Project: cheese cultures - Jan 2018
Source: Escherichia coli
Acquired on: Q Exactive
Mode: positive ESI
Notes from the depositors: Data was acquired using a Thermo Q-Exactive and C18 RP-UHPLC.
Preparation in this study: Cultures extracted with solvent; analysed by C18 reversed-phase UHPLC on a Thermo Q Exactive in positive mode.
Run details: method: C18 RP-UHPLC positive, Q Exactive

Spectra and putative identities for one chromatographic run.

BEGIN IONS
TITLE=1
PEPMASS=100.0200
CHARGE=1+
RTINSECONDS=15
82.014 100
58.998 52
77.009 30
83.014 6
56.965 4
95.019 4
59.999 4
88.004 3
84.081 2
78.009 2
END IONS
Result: No annotation.

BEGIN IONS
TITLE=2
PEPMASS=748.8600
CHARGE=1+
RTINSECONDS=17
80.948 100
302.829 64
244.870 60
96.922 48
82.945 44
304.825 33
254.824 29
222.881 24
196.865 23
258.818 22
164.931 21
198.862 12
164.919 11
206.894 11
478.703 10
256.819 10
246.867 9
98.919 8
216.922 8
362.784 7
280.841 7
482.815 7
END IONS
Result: No annotation.

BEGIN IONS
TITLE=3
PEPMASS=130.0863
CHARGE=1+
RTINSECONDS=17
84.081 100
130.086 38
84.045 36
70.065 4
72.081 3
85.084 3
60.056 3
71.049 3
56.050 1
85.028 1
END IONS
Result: The ion is C6H12NO2+. May be an in-source fragment.
Peak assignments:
  84.045: C4H6NO+
  84.081: C5H10N+
  130.086: precursor

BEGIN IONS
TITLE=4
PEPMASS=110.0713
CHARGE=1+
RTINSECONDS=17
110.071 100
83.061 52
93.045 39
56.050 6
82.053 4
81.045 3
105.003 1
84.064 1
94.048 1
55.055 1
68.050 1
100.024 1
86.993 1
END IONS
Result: The ion is C5H8N3+.
Peak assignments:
  56.050: C3H6N+
  81.045: C4H5N2+
  83.061: C4H7N2+
  93.045: C5H5N2+
  110.071: precursor

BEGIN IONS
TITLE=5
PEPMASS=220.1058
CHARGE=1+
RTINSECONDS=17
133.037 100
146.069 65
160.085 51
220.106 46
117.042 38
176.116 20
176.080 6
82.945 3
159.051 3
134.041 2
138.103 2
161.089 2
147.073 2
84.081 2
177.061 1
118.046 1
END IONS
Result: Ion C9H15N3NaO2+, likely [M+Na]+ of C9H15N3O2; structure open. Likely class: Carboxylic acids and derivatives.
Chance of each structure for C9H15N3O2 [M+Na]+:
  Hercynine, C[N+](C)(C)C(Cc1cnc[nH]1)C(=O)[O-] (0.35)
  2-[ethyl(methyl)amino]-3-(1H-imidazol-5-yl)propanoic acid, CCN(C)C(Cc1cnc[nH]1)C(=O)O (0.10)
  not listed (0.55)
Peak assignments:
  117.042: C5H6N2Na+
  133.037: C5H6N2NaO+
  146.069: C6H9N3Na+
  160.085: C7H11N3Na+
  176.080: C7H11N3NaO+
  176.116: C8H15N3Na+
  220.106: precursor

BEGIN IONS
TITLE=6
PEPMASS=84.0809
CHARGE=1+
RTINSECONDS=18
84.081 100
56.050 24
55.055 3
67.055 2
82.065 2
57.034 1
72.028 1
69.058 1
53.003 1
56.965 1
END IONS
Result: The ion is C5H10N+.
Peak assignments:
  55.055: C4H7+
  56.050: C3H6N+
  67.055: C5H7+
  84.081: precursor

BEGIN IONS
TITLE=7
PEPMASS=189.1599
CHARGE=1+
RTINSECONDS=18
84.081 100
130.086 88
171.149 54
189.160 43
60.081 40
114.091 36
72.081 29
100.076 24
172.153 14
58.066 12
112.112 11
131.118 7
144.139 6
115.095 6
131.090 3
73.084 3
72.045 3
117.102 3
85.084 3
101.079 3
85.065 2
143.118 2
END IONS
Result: The ion is C9H21N2O2+. Likely class: Carboxylic acids and derivatives.
Peak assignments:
  58.066: C3H8N+
  60.081: C3H10N+
  72.081: C4H10N+
  84.081: C5H10N+
  100.076: C5H10NO+
  112.112: C7H14N+
  114.091: C6H12NO+
  130.086: C6H12NO2+
  131.118: C6H15N2O+
  144.139: C8H18NO+
  171.149: C9H19N2O+
  189.160: precursor

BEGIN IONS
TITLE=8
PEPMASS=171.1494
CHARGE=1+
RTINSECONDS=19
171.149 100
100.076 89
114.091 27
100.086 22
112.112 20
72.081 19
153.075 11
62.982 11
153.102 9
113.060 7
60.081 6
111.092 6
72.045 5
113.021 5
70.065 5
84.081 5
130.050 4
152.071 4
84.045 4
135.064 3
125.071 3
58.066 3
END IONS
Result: The ion is C9H19N2O+.
Chance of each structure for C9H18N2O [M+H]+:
  N-(3-pyrrolidin-1-ylpropyl)acetamide, CC(=O)NCCCN1CCCC1 (in silico) (0.11)
  not listed (0.89)
Peak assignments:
  60.081: C3H10N+
  70.065: C4H8N+
  72.045: C3H6NO+
  72.081: C4H10N+
  84.045: C4H6NO+
  84.081: C5H10N+
  100.076: C5H10NO+
  111.092: C6H11N2+
  112.112: C7H14N+
  114.091: C6H12NO+
  171.149: precursor

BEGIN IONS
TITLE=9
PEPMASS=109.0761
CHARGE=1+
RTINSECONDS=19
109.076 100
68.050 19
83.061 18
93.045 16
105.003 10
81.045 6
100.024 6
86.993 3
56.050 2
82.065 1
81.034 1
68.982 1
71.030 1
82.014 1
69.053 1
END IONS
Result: The ion is C6H9N2+.
Peak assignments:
  56.050: C3H6N+
  68.050: C4H6N+
  81.045: C4H5N2+
  82.065: C5H8N+
  83.061: C4H7N2+
  93.045: C5H5N2+
  109.076: precursor

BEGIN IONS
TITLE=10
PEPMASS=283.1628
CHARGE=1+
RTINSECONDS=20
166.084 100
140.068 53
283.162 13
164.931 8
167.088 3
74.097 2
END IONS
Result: The ion is C12H24N2NaO4+. Another ion of the same compound would help confirm this.
Peak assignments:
  140.068: C5H11NNaO2+
  166.084: C7H13NNaO2+
  283.162: precursor

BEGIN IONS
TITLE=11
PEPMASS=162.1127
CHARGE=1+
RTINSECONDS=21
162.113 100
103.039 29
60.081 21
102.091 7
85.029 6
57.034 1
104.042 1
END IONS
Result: The ion is C7H16NO3+.
Peak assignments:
  60.081: C3H10N+
  85.029: C4H5O2+
  102.091: C5H12NO+
  103.039: C4H7O3+
  162.113: precursor

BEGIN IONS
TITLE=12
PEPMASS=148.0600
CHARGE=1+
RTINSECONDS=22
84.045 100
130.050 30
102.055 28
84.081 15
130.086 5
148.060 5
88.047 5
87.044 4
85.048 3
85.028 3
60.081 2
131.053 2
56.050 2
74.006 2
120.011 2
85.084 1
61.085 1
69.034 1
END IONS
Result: [M+H]+ of glutamic acid (C5H9NO4); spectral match. O=C(O)C(N)CCC(=O)O.
Peak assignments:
  56.050: C3H6N+
  84.045: C4H6NO+
  85.028: C4H5O2+
  102.055: C4H8NO2+
  130.050: C5H8NO3+
  148.060: precursor

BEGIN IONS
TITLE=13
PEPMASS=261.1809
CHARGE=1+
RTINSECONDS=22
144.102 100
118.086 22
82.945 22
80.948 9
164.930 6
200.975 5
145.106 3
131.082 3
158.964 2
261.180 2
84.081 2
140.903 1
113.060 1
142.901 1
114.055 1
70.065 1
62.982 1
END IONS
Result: The ion is C12H25N2O4+.
Peak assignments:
  118.086: C5H12NO2+
  144.102: C7H14NO2+
  261.180: precursor

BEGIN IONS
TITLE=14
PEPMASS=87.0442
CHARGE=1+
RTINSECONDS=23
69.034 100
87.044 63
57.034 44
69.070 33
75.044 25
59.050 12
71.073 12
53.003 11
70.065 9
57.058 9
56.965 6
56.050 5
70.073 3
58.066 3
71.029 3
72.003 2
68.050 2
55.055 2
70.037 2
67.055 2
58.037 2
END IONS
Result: Ion C4H7O2+, likely [M+H]+ of C4H6O2; structure open.
Chance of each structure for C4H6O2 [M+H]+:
  1,4-Butynediol, OCC#CCO (0.05)
  O=C1CCOC1 (0.03)
  CC(=O)C(C)=O (0.03)
  not listed (0.89)
Peak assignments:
  53.003: C3HO+
  57.034: C3H5O+
  59.050: C3H7O+
  69.034: C4H5O+
  87.044: precursor

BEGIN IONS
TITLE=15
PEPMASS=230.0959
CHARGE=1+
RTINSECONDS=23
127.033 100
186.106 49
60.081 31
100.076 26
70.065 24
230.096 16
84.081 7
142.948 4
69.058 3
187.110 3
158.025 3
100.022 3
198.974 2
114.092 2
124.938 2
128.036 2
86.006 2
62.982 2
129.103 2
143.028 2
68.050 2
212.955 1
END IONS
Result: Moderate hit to Ergothioneine, C[N+](C)(C)C(Cc1c[nH]c(=S)[nH]1)C(=O)[O-]; C9H15N3O2S as [M+H]+. The formula is firmer than the structure. Class: Organic acids and derivatives / Carboxylic acids and derivatives.
Peak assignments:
  60.081: C3H10N+
  68.050: C4H6N+
  86.006: C3H4NS+
  100.022: C4H6NS+
  127.033: C5H7N2S+
  143.028: C5H7N2OS+
  186.106: C8H16N3S+
  230.096: precursor

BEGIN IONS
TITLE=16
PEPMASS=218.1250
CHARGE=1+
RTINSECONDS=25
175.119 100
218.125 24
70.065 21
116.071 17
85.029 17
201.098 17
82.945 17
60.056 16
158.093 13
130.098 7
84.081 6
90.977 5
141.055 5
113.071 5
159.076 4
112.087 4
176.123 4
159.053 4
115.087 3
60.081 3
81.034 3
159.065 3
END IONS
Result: Ion C7H16N5O3+, likely [M+H]+ of C7H15N5O3; structure open. Likely class: Carboxylic acids and derivatives.
Chance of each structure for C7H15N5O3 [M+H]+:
  NC(=O)NC(CCCN=C(N)N)C(=O)O (0.49)
  not listed (0.51)
Peak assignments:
  70.065: C4H8N+
  84.081: C5H10N+
  85.029: C4H5O2+
  112.087: C5H10N3+
  113.071: C5H9N2O+
  116.071: C5H10NO2+
  130.098: C5H12N3O+
  158.093: C6H12N3O2+
  159.076: C6H11N2O3+
  175.119: C6H15N4O2+
  201.098: C7H13N4O3+
  218.125: precursor

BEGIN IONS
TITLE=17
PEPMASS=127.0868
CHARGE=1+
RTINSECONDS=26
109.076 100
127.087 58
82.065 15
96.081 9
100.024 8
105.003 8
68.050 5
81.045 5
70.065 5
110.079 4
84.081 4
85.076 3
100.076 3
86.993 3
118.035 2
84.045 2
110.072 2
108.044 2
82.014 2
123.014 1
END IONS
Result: The ion is C6H11N2O+.
Peak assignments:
  68.050: C4H6N+
  70.065: C4H8N+
  81.045: C4H5N2+
  82.065: C5H8N+
  109.076: C6H9N2+
  127.087: precursor

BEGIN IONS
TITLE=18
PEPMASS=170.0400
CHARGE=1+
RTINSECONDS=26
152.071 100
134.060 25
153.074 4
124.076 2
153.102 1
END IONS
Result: Unassigned.

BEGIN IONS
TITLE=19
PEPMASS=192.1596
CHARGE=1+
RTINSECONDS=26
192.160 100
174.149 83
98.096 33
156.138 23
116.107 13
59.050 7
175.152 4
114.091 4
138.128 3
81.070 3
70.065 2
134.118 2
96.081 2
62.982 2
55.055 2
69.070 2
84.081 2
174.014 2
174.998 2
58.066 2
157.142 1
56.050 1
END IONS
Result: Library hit: Triisopropanolamine; C9H21NO3; [M+H]+; CC(O)CN(CC(C)O)CC(C)O.
Peak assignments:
  59.050: C3H7O+
  81.070: C6H9+
  96.081: C6H10N+
  98.096: C6H12N+
  114.091: C6H12NO+
  116.107: C6H14NO+
  138.128: C9H16N+
  156.138: C9H18NO+
  174.149: C9H20NO2+
  192.160: precursor

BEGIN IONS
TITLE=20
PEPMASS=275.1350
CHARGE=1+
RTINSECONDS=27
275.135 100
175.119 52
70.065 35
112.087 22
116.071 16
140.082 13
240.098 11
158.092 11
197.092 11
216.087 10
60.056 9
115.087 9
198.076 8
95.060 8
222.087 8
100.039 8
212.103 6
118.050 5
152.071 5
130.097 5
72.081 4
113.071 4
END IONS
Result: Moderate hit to 5-carbamimidamido-2-(3-carboxypropanoylamino)pentanoic acid, N=C(N)NCCCC(NC(=O)CCC(=O)O)C(=O)O; C10H18N4O5 as [M+H]+. The formula is firmer than the structure. Class: Organic acids and derivatives > Carboxylic acids and derivatives.
Peak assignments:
  70.065: C4H8N+
  95.060: C5H7N2+
  112.087: C5H10N3+
  116.071: C5H10NO2+
  140.082: C6H10N3O+
  158.092: C6H12N3O2+
  175.119: C6H15N4O2+
  197.092: C9H13N2O3+
  198.076: C9H12NO4+
  212.103: C9H14N3O3+
  216.087: C9H14NO5+
  222.087: C10H12N3O3+
  240.098: C10H14N3O4+
  275.135: precursor

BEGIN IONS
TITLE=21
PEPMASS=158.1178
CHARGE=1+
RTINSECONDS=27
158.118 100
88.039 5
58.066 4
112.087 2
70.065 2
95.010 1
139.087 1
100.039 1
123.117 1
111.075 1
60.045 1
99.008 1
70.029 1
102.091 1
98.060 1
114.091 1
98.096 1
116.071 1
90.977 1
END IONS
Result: The ion is C8H16NO2+.
Peak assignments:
  58.066: C3H8N+
  60.045: C2H6NO+
  70.029: C3H4NO+
  70.065: C4H8N+
  88.039: C3H6NO2+
  98.060: C5H8NO+
  98.096: C6H12N+
  100.039: C4H6NO2+
  102.091: C5H12NO+
  114.091: C6H12NO+
  116.071: C5H10NO2+
  158.118: precursor

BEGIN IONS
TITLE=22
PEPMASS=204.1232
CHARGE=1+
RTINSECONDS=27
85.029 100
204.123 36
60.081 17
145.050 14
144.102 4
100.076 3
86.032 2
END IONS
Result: [M]+, C9H18NO4, CC(=O)OC(CC(=O)O)C[N+](C)(C)C, Acetylcarnitine [level 2].
Peak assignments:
  60.081: C3H10N+ protonated trimethylamine
  85.029: C4H5O2+ acylcarnitine marker
  144.102: C7H14NO2+
  145.050: C6H9O4+ (*CC(CC(=O)O)OC(C)=O)
  204.123: precursor

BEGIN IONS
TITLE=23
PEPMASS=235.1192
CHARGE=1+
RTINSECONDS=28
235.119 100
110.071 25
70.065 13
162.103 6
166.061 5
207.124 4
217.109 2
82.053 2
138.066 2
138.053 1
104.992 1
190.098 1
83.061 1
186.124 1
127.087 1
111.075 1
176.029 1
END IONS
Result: Putatively Cyclo(his-pro) (C11H14N4O2, [M+H]+): O=C1NC(Cc2cnc[nH]2)C(=O)N2CCCC12. Belongs to Carboxylic acids and derivatives.
Peak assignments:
  70.065: C4H8N+
  110.071: C5H8N3+
  138.066: C6H8N3O+
  162.103: C9H12N3+
  166.061: C7H8N3O2+
  190.098: C10H12N3O+
  207.124: C10H15N4O+
  217.109: C11H13N4O+
  235.119: precursor

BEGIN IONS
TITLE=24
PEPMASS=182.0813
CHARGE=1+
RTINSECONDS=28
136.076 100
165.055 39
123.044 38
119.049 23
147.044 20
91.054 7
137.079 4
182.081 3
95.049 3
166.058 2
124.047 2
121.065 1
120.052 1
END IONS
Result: Level 2: Tyrosine | C9H11NO3 | [M+H]+ | NC(Cc1ccc(O)cc1)C(=O)O.
Peak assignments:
  91.054: C7H7+
  95.049: C6H7O+
  119.049: C8H7O+
  121.065: C8H9O+
  123.044: C7H7O2+
  136.076: C8H10NO+
  147.044: C9H7O2+
  165.055: C9H9O3+
  182.081: precursor

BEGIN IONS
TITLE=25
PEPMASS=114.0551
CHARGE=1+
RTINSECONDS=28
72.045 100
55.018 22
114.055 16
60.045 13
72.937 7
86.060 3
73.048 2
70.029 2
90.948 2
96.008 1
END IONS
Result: The ion is C5H8NO2+. May be an in-source fragment.
Peak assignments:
  55.018: C3H3O+
  60.045: C2H6NO+
  72.045: C3H6NO+
  114.055: precursor
